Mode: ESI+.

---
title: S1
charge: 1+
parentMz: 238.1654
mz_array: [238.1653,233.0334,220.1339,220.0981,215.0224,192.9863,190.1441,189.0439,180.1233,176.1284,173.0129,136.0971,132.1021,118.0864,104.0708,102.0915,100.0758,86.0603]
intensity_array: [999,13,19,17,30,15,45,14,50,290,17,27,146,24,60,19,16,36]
ion: ["precursor",null,null,null,null,null,"C9H20NO3+ (loss of CH4O2)",null,"C7H18NO4+ (loss of C3H6O)","C8H18NO3+ (loss of C2H6O2)",null,"C5H14NO3+","C6H14NO2+","C5H12NO2+","C4H10NO2+","C5H12NO+","C5H10NO+","C4H8NO+"]
-> Composition C10H24NO5+; not identified further. tR 0.4 min.

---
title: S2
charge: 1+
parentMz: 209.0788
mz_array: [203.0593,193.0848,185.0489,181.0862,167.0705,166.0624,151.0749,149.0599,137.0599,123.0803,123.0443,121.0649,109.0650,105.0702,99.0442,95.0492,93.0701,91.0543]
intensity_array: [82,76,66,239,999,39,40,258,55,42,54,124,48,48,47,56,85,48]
ion: [null,null,null,null,"C9H11O3+ (loss of H3NaO)",null,"C9H11O2+ (loss of H3NaO2)","C9H9O2+ (loss of H5NaO2)","C8H9O2+ (loss of CH5NaO2)","C8H11O+ (loss of CH3NaO3)","C7H7O2+ (loss of C2H7NaO2)","C8H9O+ (loss of CH5NaO3)","C7H9O+","C8H9+","C5H7O2+","C6H7O+","C7H9+","C7H7+"]
-> Composition C9H14NaO4+; not identified further. Another ion of the same compound would help confirm this. tR 0.7 min.

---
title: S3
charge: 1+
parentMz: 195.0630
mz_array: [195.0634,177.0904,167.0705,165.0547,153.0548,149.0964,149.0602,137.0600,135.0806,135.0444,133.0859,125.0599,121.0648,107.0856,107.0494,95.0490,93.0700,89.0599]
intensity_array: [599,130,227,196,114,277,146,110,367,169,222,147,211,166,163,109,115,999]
ion: ["precursor",null,null,null,"C8H9O3+ (loss of H3NaO)",null,null,"C8H9O2+ (loss of H3NaO2)",null,"C8H7O2+ (loss of H5NaO2)",null,"C7H9O2+ (loss of CH3NaO2)","C8H9O+ (loss of H3NaO3)",null,"C7H7O+ (loss of CH5NaO3)","C6H7O+","C7H9+","C4H9O2+"]
-> Composition C8H12NaO4+; not identified further. Another ion of the same compound would help confirm this. tR 0.8 min.

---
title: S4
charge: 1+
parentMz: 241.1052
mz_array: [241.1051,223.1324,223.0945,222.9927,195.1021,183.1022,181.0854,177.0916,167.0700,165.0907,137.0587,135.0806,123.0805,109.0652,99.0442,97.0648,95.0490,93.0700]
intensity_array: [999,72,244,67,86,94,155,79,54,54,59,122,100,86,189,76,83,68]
ion: ["precursor",null,"C10H16NaO4+ (loss of H2O)",null,null,"C10H15O3+ (loss of H3NaO2)","C10H13O3+ (loss of H5NaO2)",null,"C9H11O3+ (loss of CH7NaO2)","C10H13O2+ (loss of H5NaO3)",null,"C9H11O+","C8H11O+","C7H9O+","C5H7O2+","C6H9O+","C6H7O+","C7H9+"]
-> Composition C10H18NaO5+; not identified further. Another ion of the same compound would help confirm this. tR 1.4 min.

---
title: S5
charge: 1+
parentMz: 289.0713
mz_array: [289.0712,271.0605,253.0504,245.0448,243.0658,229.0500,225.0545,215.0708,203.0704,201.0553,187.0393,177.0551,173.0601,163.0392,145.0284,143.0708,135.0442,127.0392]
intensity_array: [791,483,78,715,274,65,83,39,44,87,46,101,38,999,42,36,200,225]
ion: ["precursor","C15H11O5+ (loss of H2O)","C15H9O4+ (loss of 2 H2O)","C13H9O5+ (loss of C2H4O)","C14H11O4+ (loss of CH2O2)","C13H9O4+ (loss of C2H4O2)","C14H9O3+ (loss of CH2O2 + H2O)",null,"C12H11O3+ (loss of C3H2O3)","C12H9O3+ (loss of C3H4O3)","C11H7O3+","C10H9O3+",null,"C9H7O3+","C9H5O2+",null,"C8H7O2+","C6H7O3+"]
-> Likely formula C15H12O6 ([M+H]+, ion C15H13O6+). tR 1.5 min.

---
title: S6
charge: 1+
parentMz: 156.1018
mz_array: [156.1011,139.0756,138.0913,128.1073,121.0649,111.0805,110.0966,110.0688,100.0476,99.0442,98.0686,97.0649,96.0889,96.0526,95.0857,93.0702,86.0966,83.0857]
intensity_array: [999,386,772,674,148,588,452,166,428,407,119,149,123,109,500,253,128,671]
ion: ["precursor","C8H11O2+ (loss of NH3)","C8H12NO+ (loss of H2O)","C7H14NO+ (loss of CO)","C8H9O+ (loss of H2O + NH3)","C7H11O+ (loss of CH3NO)","C7H12N+ (loss of CH2O2)",null,null,"C5H7O2+ (loss of C3H7N)",null,"C6H9O+ (loss of C2H5NO)",null,null,"C7H11+ (loss of CH3NO2)","C7H9+ (loss of CH5NO2)","C5H12N+ (loss of C3H2O2)","C6H11+ (loss of C2H3NO2)"]
-> Composition C8H14NO2+; not identified further. tR 1.5 min.

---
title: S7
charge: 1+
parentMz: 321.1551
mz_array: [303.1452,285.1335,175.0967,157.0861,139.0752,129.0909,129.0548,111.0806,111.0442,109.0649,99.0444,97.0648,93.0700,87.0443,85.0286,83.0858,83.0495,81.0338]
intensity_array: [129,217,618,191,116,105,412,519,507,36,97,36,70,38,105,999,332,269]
ion: ["C14H23O7+ (loss of H2O)","C14H21O6+ (loss of 2 H2O)","C8H15O4+","C8H13O3+","C8H11O2+","C7H13O2+","C6H9O3+","C7H11O+","C6H7O2+",null,"C5H7O2+",null,"C7H9+",null,"C4H5O2+","C6H11+","C5H7O+","C5H5O+"]
-> Likely formula C14H24O8 ([M+H]+, ion C14H25O8+). Class: Hydroxy acids and derivatives. tR 2.3 min.

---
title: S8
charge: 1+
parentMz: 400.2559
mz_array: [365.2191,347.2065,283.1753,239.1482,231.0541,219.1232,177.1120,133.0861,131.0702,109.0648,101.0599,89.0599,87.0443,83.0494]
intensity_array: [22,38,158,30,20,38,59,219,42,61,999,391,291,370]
ion: [null,null,"C12H27O7+",null,null,null,"C8H17O4+","C6H13O3+","C6H11O3+","C7H9O+","C5H9O2+","C4H9O2+","C4H7O2+","C5H7O+"]
-> Likely formula C17H34O9 ([M+NH4]+, ion C17H38NO9+). tR 2.5 min.

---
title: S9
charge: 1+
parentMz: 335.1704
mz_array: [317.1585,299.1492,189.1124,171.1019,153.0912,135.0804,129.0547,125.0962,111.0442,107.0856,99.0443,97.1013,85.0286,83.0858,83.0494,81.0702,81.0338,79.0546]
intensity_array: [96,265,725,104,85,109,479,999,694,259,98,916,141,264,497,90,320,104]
ion: ["C15H25O7+ (loss of H2O)","C15H23O6+ (loss of 2 H2O)","C9H17O4+","C9H15O3+","C9H13O2+","C9H11O+","C6H9O3+","C8H13O+","C6H7O2+","C8H11+","C5H7O2+","C7H13+","C4H5O2+","C6H11+","C5H7O+","C6H9+","C5H5O+","C6H7+"]
-> Likely formula C15H26O8 ([M+H]+, ion C15H27O8+). tR 2.5 min.

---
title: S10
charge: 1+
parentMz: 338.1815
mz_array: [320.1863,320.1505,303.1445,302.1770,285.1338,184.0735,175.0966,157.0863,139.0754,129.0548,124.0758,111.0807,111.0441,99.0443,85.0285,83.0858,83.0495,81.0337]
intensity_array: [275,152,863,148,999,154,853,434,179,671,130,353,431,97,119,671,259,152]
ion: [null,null,"C14H23O7+ (loss of H2O + NH3)",null,"C14H21O6+ (loss of 2 H2O + NH3)","C9H12O4+•","C8H15O4+","C8H13O3+","C8H11O2+","C6H9O3+",null,"C7H11O+","C6H7O2+","C5H7O2+","C4H5O2+","C6H11+","C5H7O+","C5H5O+"]
-> Likely formula C14H24O8 ([M+NH4]+, ion C14H28NO8+). tR 2.6 min.

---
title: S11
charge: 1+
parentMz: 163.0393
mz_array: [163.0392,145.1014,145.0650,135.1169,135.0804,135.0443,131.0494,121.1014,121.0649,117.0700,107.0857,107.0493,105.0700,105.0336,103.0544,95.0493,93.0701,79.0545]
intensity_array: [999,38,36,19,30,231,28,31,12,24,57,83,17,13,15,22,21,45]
ion: ["precursor",null,null,null,null,"C8H7O2+ (loss of CO)",null,null,null,null,null,"C7H7O+ (loss of C2O2)",null,"C7H5O+ (loss of C2H2O2)",null,null,null,"C6H7+ (loss of C3O3)"]
-> Composition C9H7O3+; not identified further. tR 2.7 min.

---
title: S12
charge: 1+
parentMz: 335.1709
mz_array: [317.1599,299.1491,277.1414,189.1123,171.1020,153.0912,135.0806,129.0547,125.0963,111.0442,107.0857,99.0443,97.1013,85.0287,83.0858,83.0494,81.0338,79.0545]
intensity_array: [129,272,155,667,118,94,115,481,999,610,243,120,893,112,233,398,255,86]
ion: ["C15H25O7+ (loss of H2O)","C15H23O6+ (loss of 2 H2O)",null,"C9H17O4+","C9H15O3+","C9H13O2+","C9H11O+","C6H9O3+","C8H13O+","C6H7O2+","C8H11+","C5H7O2+","C7H13+","C4H5O2+","C6H11+","C5H7O+","C5H5O+","C6H7+"]
-> Likely formula C15H26O8 ([M+H]+, ion C15H27O8+). tR 2.9 min.

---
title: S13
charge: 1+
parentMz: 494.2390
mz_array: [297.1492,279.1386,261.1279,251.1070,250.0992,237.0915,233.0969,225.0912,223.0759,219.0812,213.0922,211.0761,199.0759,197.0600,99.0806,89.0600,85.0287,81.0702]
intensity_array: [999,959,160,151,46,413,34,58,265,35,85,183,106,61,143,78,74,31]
ion: ["C19H21O3+",null,"C19H17O+","C17H15O2+",null,"C16H13O2+",null,"C15H13O2+","C15H11O2+",null,"C14H13O2+","C14H11O2+","C13H11O2+","C13H9O2+","C6H11O+","C4H9O2+","C4H5O2+",null]
-> Likely formula C25H32O9 ([M+NH4]+, ion C25H36NO9+). tR 3.3 min.

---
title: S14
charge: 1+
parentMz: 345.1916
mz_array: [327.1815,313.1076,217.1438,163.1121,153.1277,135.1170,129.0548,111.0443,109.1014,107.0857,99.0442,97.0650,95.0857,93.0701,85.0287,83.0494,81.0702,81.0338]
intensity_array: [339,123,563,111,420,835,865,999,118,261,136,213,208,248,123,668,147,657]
ion: ["C17H27O6+ (loss of H2O)",null,"C11H21O4+","C11H15O+","C10H17O+","C10H15+","C6H9O3+","C6H7O2+","C8H13+","C8H11+","C5H7O2+","C6H9O+","C7H11+","C7H9+","C4H5O2+","C5H7O+","C6H9+","C5H5O+"]
-> Composition C17H29O7+; not identified further. tR 3.6 min.

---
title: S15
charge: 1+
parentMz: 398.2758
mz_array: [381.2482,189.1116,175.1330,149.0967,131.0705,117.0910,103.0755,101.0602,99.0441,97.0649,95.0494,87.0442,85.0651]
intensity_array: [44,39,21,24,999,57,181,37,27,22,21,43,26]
ion: ["C18H37O8+ (loss of NH3)",null,null,null,"C6H11O3+","C6H13O2+","C5H11O2+",null,null,null,null,"C4H7O2+",null]
-> Likely formula C18H36O8 ([M+NH4]+, ion C18H40NO8+). tR 3.7 min.
Candidates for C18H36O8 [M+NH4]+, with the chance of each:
- 14% CC(O)COC(C)COC(C)COC(C)COC(C)COC(C)C(=O)O (in silico)
- 5% CC(O)COC(C)COC(C)COC(C)C(=O)OC(C)COC(C)CO
- 81% something else

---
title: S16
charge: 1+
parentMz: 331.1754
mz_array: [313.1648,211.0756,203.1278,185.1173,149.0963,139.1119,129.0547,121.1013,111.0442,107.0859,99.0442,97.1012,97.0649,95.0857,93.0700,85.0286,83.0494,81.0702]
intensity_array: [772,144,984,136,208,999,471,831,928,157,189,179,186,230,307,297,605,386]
ion: ["C16H25O6+ (loss of H2O)",null,"C10H19O4+","C10H17O3+","C10H13O+","C9H15O+","C6H9O3+","C9H13+","C6H7O2+","C8H11+","C5H7O2+","C7H13+","C6H9O+","C7H11+","C7H9+","C4H5O2+","C5H7O+","C6H9+"]
-> Composition C16H27O7+; not identified further. tR 3.8 min.

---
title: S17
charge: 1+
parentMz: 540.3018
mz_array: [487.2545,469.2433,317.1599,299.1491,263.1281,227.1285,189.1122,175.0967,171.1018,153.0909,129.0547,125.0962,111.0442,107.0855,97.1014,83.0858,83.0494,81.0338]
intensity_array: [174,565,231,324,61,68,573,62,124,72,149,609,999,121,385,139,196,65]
ion: ["C24H39O10+ (loss of 2 H2O + NH3)","C24H37O9+ (loss of H9NO3)","C15H25O7+",null,"C15H19O4+","C12H19O4+","C9H17O4+","C8H15O4+","C9H15O3+","C9H13O2+","C6H9O3+","C8H13O+","C6H7O2+","C8H11+","C7H13+","C6H11+","C5H7O+","C5H5O+"]
-> Likely formula C24H42O12 ([M+NH4]+, ion C24H46NO12+). tR 3.8 min.
Candidates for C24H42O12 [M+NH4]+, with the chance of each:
- 15% O=C(O)CCCCCCCC(=O)OCC(O)C(O)C(O)C(O)COC(=O)CCCCCCCC(=O)O (in silico)
- 85% something else

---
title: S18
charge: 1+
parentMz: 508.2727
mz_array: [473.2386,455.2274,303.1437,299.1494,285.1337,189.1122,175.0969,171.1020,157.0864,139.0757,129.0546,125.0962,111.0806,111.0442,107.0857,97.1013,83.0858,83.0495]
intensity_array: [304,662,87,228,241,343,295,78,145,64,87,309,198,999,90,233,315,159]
ion: ["C23H37O10+ (loss of H2O + NH3)","C23H35O9+ (loss of 2 H2O + NH3)","C14H23O7+","C15H23O6+","C14H21O6+","C9H17O4+","C8H15O4+","C9H15O3+","C8H13O3+","C8H11O2+","C6H9O3+","C8H13O+","C7H11O+","C6H7O2+","C8H11+","C7H13+","C6H11+","C5H7O+"]
-> Likely formula C23H38O11 ([M+NH4]+, ion C23H42NO11+). tR 4.0 min.

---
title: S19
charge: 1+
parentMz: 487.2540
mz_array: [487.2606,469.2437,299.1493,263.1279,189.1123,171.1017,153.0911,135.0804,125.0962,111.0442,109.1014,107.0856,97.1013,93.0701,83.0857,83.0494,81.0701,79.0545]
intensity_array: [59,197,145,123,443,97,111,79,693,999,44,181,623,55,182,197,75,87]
ion: [null,"C24H37O9+ (loss of H2O)","C15H23O6+","C15H19O4+","C9H17O4+","C9H15O3+","C9H13O2+","C9H11O+","C8H13O+","C6H7O2+","C8H13+","C8H11+","C7H13+","C7H9+","C6H11+","C5H7O+","C6H9+","C6H7+"]
-> Tentative composition C24H39O10+. tR 4.2 min.

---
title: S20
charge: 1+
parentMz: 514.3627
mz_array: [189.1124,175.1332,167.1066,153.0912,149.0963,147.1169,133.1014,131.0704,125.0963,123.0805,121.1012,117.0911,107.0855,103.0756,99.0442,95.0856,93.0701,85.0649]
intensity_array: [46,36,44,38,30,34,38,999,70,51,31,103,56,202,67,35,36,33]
ion: ["C9H17O4+",null,"C10H15O2+",null,null,null,null,"C6H11O3+","C8H13O+","C8H11O+",null,"C6H13O2+","C8H11+","C5H11O2+","C5H7O2+",null,null,null]
-> Likely formula C24H48O10 ([M+NH4]+, ion C24H52NO10+). tR 4.4 min.
Candidates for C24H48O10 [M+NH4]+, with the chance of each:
- 12% CC(O)COC(C)COC(C)COC(C)COC(C)COC(C)COC(C)COC(C)C(=O)O (in silico)
- 7% CC(O)COC(C)COC(C)COC(C)C(=O)OC(C)COC(C)COC(C)COC(C)CO
- 5% CC(O)COC(C)COC(C)COC(C)COC(C)COC(C)COC(C)COCCC(=O)O
- 76% something else

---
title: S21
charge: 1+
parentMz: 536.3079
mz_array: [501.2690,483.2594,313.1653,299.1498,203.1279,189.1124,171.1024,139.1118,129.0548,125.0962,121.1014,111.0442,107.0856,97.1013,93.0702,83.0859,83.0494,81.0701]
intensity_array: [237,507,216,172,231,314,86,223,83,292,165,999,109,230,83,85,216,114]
ion: ["C25H41O10+ (loss of H2O + NH3)","C25H39O9+ (loss of 2 H2O + NH3)","C16H25O6+","C15H23O6+","C10H19O4+","C9H17O4+","C9H15O3+","C9H15O+","C6H9O3+","C8H13O+","C9H13+","C6H7O2+","C8H11+","C7H13+","C7H9+","C6H11+","C5H7O+","C6H9+"]
-> Likely formula C25H42O11 ([M+NH4]+, ion C25H46NO11+). tR 4.4 min.

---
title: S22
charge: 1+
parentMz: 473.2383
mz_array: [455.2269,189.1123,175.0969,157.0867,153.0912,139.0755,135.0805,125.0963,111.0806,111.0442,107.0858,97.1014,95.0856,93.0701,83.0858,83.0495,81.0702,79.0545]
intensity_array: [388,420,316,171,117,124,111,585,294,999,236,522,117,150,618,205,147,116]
ion: ["C23H35O9+ (loss of H2O)","C9H17O4+","C8H15O4+","C8H13O3+","C9H13O2+","C8H11O2+","C9H11O+","C8H13O+","C7H11O+","C6H7O2+","C8H11+","C7H13+","C7H11+","C7H9+","C6H11+","C5H7O+","C6H9+","C6H7+"]
-> Tentative composition C23H37O10+. tR 4.6 min.

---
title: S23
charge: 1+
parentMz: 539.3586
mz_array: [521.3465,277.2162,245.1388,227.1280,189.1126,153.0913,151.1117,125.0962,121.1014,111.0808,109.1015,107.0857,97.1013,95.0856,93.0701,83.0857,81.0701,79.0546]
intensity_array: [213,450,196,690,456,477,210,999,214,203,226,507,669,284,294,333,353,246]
ion: ["C30H49O7+ (loss of H2O)","C18H29O2+","C12H21O5+","C12H19O4+","C9H17O4+","C9H13O2+","C10H15O+","C8H13O+","C9H13+","C7H11O+","C8H13+","C8H11+","C7H13+","C7H11+","C7H9+","C6H11+","C6H9+","C6H7+"]
-> Tentative composition C30H51O8+. tR 4.9 min.

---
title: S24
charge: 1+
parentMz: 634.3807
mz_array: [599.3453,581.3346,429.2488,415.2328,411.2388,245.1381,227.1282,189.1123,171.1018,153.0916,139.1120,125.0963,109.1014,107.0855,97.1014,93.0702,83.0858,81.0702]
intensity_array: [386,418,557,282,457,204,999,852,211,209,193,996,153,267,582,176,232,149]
ion: ["C31H51O11+ (loss of H2O + NH3)","C31H49O10+ (loss of 2 H2O + NH3)","C22H37O8+","C21H35O8+","C22H35O7+","C12H21O5+","C12H19O4+","C9H17O4+","C9H15O3+","C9H13O2+","C9H15O+","C8H13O+","C8H13+","C8H11+","C7H13+","C7H9+","C6H11+","C6H9+"]
-> Likely formula C31H52O12 ([M+NH4]+, ion C31H56NO12+). tR 5.2 min.

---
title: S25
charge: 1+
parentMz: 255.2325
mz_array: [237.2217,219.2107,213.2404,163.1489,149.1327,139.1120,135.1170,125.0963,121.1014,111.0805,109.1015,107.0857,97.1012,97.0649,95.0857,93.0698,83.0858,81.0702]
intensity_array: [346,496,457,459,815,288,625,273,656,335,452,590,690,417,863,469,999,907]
ion: ["C16H29O+ (loss of H2O)","C16H27+ (loss of 2 H2O)",null,null,null,"C9H15O+","C10H15+","C8H13O+","C9H13+","C7H11O+","C8H13+","C8H11+","C7H13+","C6H9O+","C7H11+","C7H9+","C6H11+","C6H9+"]
-> Composition C16H31O2+; not identified further. Class: Fatty Acyls. tR 5.7 min.

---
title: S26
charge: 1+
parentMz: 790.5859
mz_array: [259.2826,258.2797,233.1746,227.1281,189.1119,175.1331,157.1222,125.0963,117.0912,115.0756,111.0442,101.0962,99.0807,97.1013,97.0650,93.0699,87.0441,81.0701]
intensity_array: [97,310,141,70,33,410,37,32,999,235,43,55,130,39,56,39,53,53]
ion: [null,"C16H36NO+","C12H25O4+","C12H19O4+",null,"C9H19O3+",null,null,"C6H13O2+","C6H11O2+","C6H7O2+","C6H13O+","C6H11O+",null,"C6H9O+",null,"C4H7O2+","C6H9+"]
-> Composition C39H84NO14+; not identified further. tR 5.8 min.

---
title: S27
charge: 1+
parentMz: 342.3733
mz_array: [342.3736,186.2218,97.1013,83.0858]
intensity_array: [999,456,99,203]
ion: ["precursor","C12H28N+","C7H13+","C6H11+"]
-> Composition C22H48NO+; not identified further. tR 5.9 min.
Candidates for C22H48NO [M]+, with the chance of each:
- 13% CCCCCCCCCC[N+](C)(C)CCCCCCCCCCO (in silico)
- 8% decyl-(2-hydroxydecyl)-dimethylazanium, CCCCCCCCCC[N+](C)(C)CC(O)CCCCCCCC
- 79% something else

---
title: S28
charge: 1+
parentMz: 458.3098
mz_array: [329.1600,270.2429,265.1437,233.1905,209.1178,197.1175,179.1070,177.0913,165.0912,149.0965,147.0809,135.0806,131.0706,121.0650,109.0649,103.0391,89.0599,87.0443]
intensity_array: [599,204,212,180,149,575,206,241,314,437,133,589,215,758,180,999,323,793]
ion: ["C16H25O7+","C16H32NO2+",null,"C16H25O+","C12H17O3+","C11H17O3+","C11H15O2+","C11H13O2+","C10H13O2+","C10H13O+","C10H11O+","C9H11O+","C6H11O3+","C8H9O+","C7H9O+","C4H7O3+",null,"C4H7O2+"]
-> Composition C24H44NO7+; not identified further. tR 6.1 min.

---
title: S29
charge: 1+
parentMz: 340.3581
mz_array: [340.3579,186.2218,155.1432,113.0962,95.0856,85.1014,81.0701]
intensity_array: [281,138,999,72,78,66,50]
ion: ["precursor","C12H28N+","C10H19O+","C7H13O+","C7H11+","C6H13+","C6H9+"]
-> Composition C22H46NO+; not identified further. tR 6.1 min.

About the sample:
Species named by the depositors: Homo sapiens
Instrument: Q Exactive
Study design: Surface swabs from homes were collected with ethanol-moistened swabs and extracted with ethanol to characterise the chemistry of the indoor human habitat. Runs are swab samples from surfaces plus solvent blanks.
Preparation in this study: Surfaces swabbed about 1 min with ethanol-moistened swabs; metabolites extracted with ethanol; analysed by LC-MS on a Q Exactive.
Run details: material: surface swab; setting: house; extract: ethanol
Dataset: Homechem LCMS data
MassIVE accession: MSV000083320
